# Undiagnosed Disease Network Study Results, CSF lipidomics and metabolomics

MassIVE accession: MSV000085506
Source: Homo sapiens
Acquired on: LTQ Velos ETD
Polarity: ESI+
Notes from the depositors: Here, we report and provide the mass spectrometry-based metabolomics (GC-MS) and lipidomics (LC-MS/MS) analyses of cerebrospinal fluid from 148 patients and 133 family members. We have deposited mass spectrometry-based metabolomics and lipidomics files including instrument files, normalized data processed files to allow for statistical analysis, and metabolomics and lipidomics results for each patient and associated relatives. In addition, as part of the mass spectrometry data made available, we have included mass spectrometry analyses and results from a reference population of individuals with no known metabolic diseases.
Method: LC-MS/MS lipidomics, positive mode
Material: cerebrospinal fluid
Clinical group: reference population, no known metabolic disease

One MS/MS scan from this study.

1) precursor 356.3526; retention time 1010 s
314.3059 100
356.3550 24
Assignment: Ion formula C22H46NO2+; adduct and structure open. Likely class: Carboxylic acids and derivatives.
Peak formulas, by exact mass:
356.3550 C22H46NO2+ (precursor)
314.3059 C19H40NO2+ (C3H6 lost)
